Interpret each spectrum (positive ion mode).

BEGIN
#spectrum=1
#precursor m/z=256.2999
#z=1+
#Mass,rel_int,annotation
144.1746,0.15,C9H22N+
145.1779,0.02,
186.2217,0.01,C12H28N+ (loss of C5H10)
256.2995,1.00,C17H38N+ precursor
END
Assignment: The ion is C17H38N+. Class: Organonitrogen compounds. (p = 1.00). Retention time: 622 s.

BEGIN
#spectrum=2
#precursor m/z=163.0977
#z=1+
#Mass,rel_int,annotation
80.0374,0.04,
81.0453,0.38,C4H5N2+ (loss of C4H6N2)
82.0531,0.30,
83.0608,0.11,C4H7N2+ (loss of C4H4N2)
95.0608,0.16,C5H7N2+ (loss of C3H4N2)
97.0764,0.13,C5H9N2+ (loss of C3H2N2)
98.0717,0.06,C4H8N3+ (loss of C4H3N)
105.0449,0.03,
107.0606,0.06,C6H7N2+ (loss of C2H4N2)
108.0560,0.03,
109.0762,0.04,C6H9N2+ (loss of C2H2N2)
110.0716,0.06,C5H8N3+ (loss of C3H3N)
113.9639,0.03,
120.0558,0.07,C6H6N3+ (loss of C2H5N)
121.0634,0.07,
121.0761,0.12,C7H9N2+ (loss of CH2N2)
122.0715,0.86,C6H8N3+ (loss of C2H3N)
123.0667,0.07,C5H7N4+ (loss of C3H4)
123.0790,0.30,C6H9N3+•
123.0918,0.05,C7H11N2+ (loss of CN2)
124.0868,0.10,C6H10N3+ (loss of C2HN)
136.0869,0.38,C7H10N3+ (loss of HCN)
137.0909,0.03,
138.1024,0.03,
140.0818,0.14,
146.0712,0.06,C8H8N3+ (loss of NH3)
148.0865,0.08,
163.0976,1.00,C8H11N4+ precursor
END
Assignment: The ion is C8H11N4+. (p = 1.00). Retention time: 608 s.

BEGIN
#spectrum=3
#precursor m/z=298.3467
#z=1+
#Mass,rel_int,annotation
85.1017,0.01,
102.1281,0.02,C6H16N+
184.2054,0.01,
186.2215,0.22,C12H28N+
187.2248,0.03,
214.2530,0.01,
298.3464,1.00,C20H44N+ precursor
END
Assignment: The ion is C20H44N+. Class: Organonitrogen compounds. (p = 0.97). Retention time: 607 s.

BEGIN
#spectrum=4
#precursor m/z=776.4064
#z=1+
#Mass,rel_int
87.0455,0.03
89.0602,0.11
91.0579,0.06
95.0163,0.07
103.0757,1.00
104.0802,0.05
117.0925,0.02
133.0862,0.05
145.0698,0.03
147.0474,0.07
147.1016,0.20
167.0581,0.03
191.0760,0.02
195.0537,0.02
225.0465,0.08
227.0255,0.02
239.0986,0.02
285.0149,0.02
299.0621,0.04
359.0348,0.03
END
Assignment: Unassigned. Retention time: 626 s.

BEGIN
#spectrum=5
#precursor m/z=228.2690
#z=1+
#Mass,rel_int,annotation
106.0402,0.01,
110.0715,0.01,
116.1435,0.24,C7H18N+
117.1469,0.02,
122.0715,0.01,
144.1742,0.01,
146.0708,0.01,
147.0665,0.03,
147.0789,0.01,
148.0867,0.01,
161.0815,0.01,
186.2214,0.01,
187.0976,0.03,
188.0922,0.02,
188.1057,0.04,
202.1086,0.01,
228.2684,1.00,C15H34N+ precursor
END
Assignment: The ion is C15H34N+. Class: Organonitrogen compounds. (p = 0.96). Retention time: 601 s.

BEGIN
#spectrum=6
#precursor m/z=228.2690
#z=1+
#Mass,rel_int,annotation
106.0404,0.01,
110.0716,0.02,
116.1436,0.26,C7H18N+
117.1470,0.02,
122.0717,0.01,
144.1743,0.01,
146.0710,0.01,
147.0665,0.04,
147.0790,0.01,
148.0868,0.01,
149.0822,0.01,
161.0820,0.01,
186.2215,0.01,
187.0979,0.03,
188.0923,0.02,
188.1057,0.04,
202.1092,0.01,
228.2684,1.00,C15H34N+ precursor
END
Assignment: The ion is C15H34N+. Class: Organonitrogen compounds. (p = 0.96). Retention time: 607 s.

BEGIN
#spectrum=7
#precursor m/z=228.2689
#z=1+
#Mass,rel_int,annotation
85.1018,0.01,
106.0403,0.01,
110.0715,0.01,
116.1436,0.26,C7H18N+
117.1469,0.02,
120.0560,0.01,
122.0716,0.01,
144.1743,0.01,
146.0713,0.01,
147.0665,0.03,
147.0789,0.01,
149.0822,0.01,
161.0820,0.01,
187.0978,0.03,
188.0924,0.02,
188.1057,0.03,
202.1085,0.01,
228.2684,1.00,C15H34N+ precursor
END
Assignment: The ion is C15H34N+. Class: Organonitrogen compounds. (p = 0.96). Retention time: 625 s.

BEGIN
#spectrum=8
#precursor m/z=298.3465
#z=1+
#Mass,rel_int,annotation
102.1281,0.02,C6H16N+
186.2215,0.21,C12H28N+
187.2249,0.03,
214.2525,0.01,
298.3465,1.00,C20H44N+ precursor
END
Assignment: The ion is C20H44N+. Class: Organonitrogen compounds. (p = 0.97). Retention time: 613 s.

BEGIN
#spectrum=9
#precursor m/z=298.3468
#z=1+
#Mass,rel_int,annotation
85.1016,0.01,
102.1281,0.02,C6H16N+
184.2059,0.01,
186.2215,0.23,C12H28N+
187.2249,0.03,
298.3465,1.00,C20H44N+ precursor
END
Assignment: The ion is C20H44N+. Class: Organonitrogen compounds. (p = 0.97). Retention time: 625 s.

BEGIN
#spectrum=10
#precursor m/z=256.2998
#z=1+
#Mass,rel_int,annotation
144.1746,0.15,C9H22N+
145.1782,0.02,
186.2216,0.01,C12H28N+ (loss of C5H10)
256.2995,1.00,C17H38N+ precursor
END
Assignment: The ion is C17H38N+. Class: Organonitrogen compounds. (p = 1.00). Retention time: 616 s.

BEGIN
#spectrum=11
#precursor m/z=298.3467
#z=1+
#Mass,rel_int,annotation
85.1017,0.01,
102.1280,0.02,C6H16N+
184.2057,0.01,
186.2216,0.22,C12H28N+
187.2249,0.03,
214.2528,0.01,
298.3465,1.00,C20H44N+ precursor
END
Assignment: The ion is C20H44N+. Class: Organonitrogen compounds. (p = 0.97). Retention time: 631 s.

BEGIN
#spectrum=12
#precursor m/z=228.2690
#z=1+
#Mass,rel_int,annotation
85.1018,0.01,
106.0402,0.01,
110.0715,0.01,
116.1436,0.25,C7H18N+
117.1469,0.02,
122.0714,0.01,
144.1747,0.01,
146.0710,0.01,
147.0665,0.03,
147.0788,0.01,
161.0820,0.01,
186.2216,0.01,
187.0978,0.02,
188.0922,0.01,
188.1057,0.03,
202.1082,0.01,
228.2684,1.00,C15H34N+ precursor
END
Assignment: The ion is C15H34N+. Class: Organonitrogen compounds. (p = 0.96). Retention time: 613 s.

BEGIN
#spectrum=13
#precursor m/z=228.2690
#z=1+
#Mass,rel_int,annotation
106.0404,0.01,
110.0715,0.02,
116.1436,0.24,C7H18N+
117.1469,0.02,
144.1744,0.01,
146.0713,0.01,
147.0664,0.03,
147.0789,0.01,
148.0867,0.01,
149.0822,0.01,
161.0821,0.01,
187.0979,0.02,
188.0923,0.01,
188.1056,0.03,
202.1084,0.01,
228.2684,1.00,C15H34N+ precursor
END
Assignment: The ion is C15H34N+. Class: Organonitrogen compounds. (p = 0.96). Retention time: 619 s.

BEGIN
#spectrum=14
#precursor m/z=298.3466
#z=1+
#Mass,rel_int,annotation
85.1017,0.01,
102.1281,0.02,C6H16N+
184.2061,0.01,
186.2215,0.22,C12H28N+
187.2247,0.03,
214.2525,0.01,
298.3464,1.00,C20H44N+ precursor
END
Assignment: The ion is C20H44N+. Class: Organonitrogen compounds. (p = 0.97). Retention time: 601 s.

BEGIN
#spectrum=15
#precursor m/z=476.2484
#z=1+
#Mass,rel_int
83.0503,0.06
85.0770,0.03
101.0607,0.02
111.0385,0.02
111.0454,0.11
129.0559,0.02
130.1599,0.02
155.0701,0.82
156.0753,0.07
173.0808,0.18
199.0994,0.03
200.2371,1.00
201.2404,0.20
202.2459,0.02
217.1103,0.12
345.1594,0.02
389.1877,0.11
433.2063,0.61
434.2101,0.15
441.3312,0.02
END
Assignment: No annotation. Retention time: 611 s.

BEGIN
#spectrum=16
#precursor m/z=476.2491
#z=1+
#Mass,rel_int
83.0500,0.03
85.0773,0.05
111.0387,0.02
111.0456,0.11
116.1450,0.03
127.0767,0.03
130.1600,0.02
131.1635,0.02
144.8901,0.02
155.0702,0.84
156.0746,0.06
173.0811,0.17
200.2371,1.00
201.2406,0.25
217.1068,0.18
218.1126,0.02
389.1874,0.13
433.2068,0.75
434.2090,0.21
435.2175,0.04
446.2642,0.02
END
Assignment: No annotation. Retention time: 604 s.

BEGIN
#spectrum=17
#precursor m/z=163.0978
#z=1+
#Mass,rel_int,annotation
80.0375,0.05,
81.0453,0.41,C4H5N2+ (loss of C4H6N2)
82.0531,0.30,
83.0609,0.12,C4H7N2+ (loss of C4H4N2)
95.0608,0.17,C5H7N2+ (loss of C3H4N2)
97.0764,0.14,C5H9N2+ (loss of C3H2N2)
98.0717,0.07,C4H8N3+ (loss of C4H3N)
107.0607,0.07,C6H7N2+ (loss of C2H4N2)
108.0562,0.03,C5H6N3+ (loss of C3H5N)
109.0763,0.05,C6H9N2+ (loss of C2H2N2)
110.0717,0.05,C5H8N3+ (loss of C3H3N)
113.9639,0.04,
120.0558,0.06,C6H6N3+ (loss of C2H5N)
121.0635,0.07,
121.0763,0.12,C7H9N2+ (loss of CH2N2)
122.0715,0.87,C6H8N3+ (loss of C2H3N)
123.0667,0.06,C5H7N4+ (loss of C3H4)
123.0792,0.33,C6H9N3+•
123.0920,0.05,C7H11N2+ (loss of CN2)
124.0869,0.08,C6H10N3+ (loss of C2HN)
125.0949,0.03,
136.0869,0.40,C7H10N3+ (loss of HCN)
137.0911,0.03,
140.0818,0.14,
146.0712,0.06,C8H8N3+ (loss of NH3)
147.0661,0.03,
148.0869,0.07,
163.0977,1.00,C8H11N4+ precursor
END
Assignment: The ion is C8H11N4+. (p = 1.00). Retention time: 627 s.

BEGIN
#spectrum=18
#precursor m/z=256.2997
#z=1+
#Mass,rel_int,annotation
144.1746,0.15,C9H22N+
145.1783,0.01,
186.2213,0.01,C12H28N+ (loss of C5H10)
256.2995,1.00,C17H38N+ precursor
END
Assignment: The ion is C17H38N+. Class: Organonitrogen compounds. (p = 1.00). Retention time: 604 s.

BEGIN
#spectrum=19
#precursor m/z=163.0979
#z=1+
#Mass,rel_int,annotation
80.0375,0.04,
81.0453,0.41,C4H5N2+ (loss of C4H6N2)
82.0531,0.32,
83.0609,0.11,C4H7N2+ (loss of C4H4N2)
95.0608,0.17,C5H7N2+ (loss of C3H4N2)
96.0561,0.03,
97.0765,0.13,C5H9N2+ (loss of C3H2N2)
98.0718,0.07,C4H8N3+ (loss of C4H3N)
105.0450,0.03,
107.0607,0.06,C6H7N2+ (loss of C2H4N2)
108.0560,0.03,
109.0763,0.04,C6H9N2+ (loss of C2H2N2)
110.0716,0.06,C5H8N3+ (loss of C3H3N)
113.9637,0.03,
120.0558,0.06,C6H6N3+ (loss of C2H5N)
121.0637,0.08,
121.0763,0.11,C7H9N2+ (loss of CH2N2)
122.0715,0.93,C6H8N3+ (loss of C2H3N)
123.0668,0.06,C5H7N4+ (loss of C3H4)
123.0792,0.33,C6H9N3+•
123.0918,0.05,C7H11N2+ (loss of CN2)
124.0870,0.09,C6H10N3+ (loss of C2HN)
136.0869,0.41,C7H10N3+ (loss of HCN)
137.0909,0.03,
140.0818,0.15,
146.0712,0.06,C8H8N3+ (loss of NH3)
148.0867,0.06,
163.0977,1.00,C8H11N4+ precursor
END
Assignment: The ion is C8H11N4+. (p = 1.00). Retention time: 616 s.

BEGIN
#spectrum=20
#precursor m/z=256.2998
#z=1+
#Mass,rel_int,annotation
144.1746,0.14,C9H22N+
145.1781,0.02,
186.2216,0.01,C12H28N+ (loss of C5H10)
256.2995,1.00,C17H38N+ precursor
END
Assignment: The ion is C17H38N+. Class: Organonitrogen compounds. (p = 1.00). Retention time: 628 s.

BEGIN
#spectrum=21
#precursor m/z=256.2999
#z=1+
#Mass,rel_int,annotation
144.1746,0.15,C9H22N+
145.1782,0.02,
186.2216,0.01,C12H28N+ (loss of C5H10)
256.2995,1.00,C17H38N+ precursor
END
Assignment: The ion is C17H38N+. Class: Organonitrogen compounds. (p = 1.00). Retention time: 610 s.

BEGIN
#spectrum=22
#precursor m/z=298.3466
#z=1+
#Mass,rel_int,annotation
102.1281,0.02,C6H16N+
184.2052,0.01,
186.2215,0.22,C12H28N+
187.2249,0.04,
214.2526,0.01,
298.3465,1.00,C20H44N+ precursor
END
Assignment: The ion is C20H44N+. Class: Organonitrogen compounds. (p = 0.97). Retention time: 619 s.

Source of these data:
Source: Homo sapiens
Instrument: Q Exactive
Study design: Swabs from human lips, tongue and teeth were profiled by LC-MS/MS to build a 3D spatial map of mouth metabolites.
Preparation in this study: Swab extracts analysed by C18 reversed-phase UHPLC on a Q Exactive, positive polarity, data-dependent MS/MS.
Material: mouth swab
Method: C18 RP-UHPLC, Q Exactive, positive mode
Dataset: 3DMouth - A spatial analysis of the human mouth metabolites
